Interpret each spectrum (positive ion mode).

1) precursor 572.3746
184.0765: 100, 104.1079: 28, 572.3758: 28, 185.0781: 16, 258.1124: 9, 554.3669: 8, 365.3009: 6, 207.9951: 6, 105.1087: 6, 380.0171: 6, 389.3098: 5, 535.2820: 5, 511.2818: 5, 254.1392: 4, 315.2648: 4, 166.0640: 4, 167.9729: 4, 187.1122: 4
Lipid LPC 22:4 (C30H54NO7P, [M+H]+); chains and positions are not fixed. (p = 0.92). Elutes at 391 s.

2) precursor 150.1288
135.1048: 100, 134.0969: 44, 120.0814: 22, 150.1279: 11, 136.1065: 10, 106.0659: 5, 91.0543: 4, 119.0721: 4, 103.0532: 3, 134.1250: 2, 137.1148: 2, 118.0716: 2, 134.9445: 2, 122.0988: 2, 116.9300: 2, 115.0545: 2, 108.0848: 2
Composition C10H16N+; not identified further. Likely class: Pyridines and derivatives. (p = 1.00). Elutes at 397 s.

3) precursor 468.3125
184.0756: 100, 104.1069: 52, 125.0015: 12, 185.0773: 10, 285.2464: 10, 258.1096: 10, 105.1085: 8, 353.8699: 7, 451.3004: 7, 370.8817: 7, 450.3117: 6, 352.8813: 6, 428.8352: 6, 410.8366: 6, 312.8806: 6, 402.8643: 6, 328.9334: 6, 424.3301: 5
Composition C22H47NO7P+; not identified further. (p = 0.90). Elutes at 345 s.

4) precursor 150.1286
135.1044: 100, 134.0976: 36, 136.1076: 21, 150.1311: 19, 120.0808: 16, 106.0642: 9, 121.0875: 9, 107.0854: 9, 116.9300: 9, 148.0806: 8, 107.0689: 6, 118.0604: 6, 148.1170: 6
Composition C10H16N+; not identified further. (p = 1.00). Elutes at 226 s.

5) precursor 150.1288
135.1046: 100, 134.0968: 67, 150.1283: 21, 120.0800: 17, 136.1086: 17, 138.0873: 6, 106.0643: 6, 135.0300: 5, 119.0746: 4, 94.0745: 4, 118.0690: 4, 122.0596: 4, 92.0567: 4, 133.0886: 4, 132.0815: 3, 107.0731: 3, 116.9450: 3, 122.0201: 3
Composition C10H16N+; not identified further. (p = 1.00). Elutes at 363 s.

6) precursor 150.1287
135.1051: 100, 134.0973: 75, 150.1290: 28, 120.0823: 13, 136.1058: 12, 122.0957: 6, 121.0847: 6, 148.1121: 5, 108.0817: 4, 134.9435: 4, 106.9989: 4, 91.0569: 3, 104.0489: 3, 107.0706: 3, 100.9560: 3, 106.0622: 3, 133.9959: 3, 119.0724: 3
Composition C10H16N+; not identified further. (p = 1.00). Elutes at 364 s.

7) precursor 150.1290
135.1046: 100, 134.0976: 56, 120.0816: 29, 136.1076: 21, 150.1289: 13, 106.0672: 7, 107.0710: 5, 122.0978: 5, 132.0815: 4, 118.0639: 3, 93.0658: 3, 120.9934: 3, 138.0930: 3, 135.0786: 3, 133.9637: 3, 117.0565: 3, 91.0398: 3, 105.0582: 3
Composition C10H16N+; not identified further. Likely class: Pyridines and derivatives. (p = 1.00). Elutes at 398 s.

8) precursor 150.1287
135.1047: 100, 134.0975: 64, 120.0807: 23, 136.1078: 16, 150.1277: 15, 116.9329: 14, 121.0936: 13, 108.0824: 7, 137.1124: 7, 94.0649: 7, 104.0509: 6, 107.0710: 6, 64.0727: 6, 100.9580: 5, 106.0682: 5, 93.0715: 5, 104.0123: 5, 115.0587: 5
Composition C10H16N+; not identified further. (p = 1.00). Elutes at 295 s.

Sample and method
Sample origin: Homo sapiens
MS platform: maXis
Preparation in this study: Sputum extracted sequentially with ethyl acetate then methanol, dried, redissolved in methanol. Bruker maXis qTOF, water/acetonitrile gradient with 0.1% formic acid, positive mode data-dependent MS/MS.
Sample: material: sputum; extract: ethyl acetate then methanol; method: maXis qTOF, positive mode; clinical group: cystic fibrosis
Project: 4y longitudinal
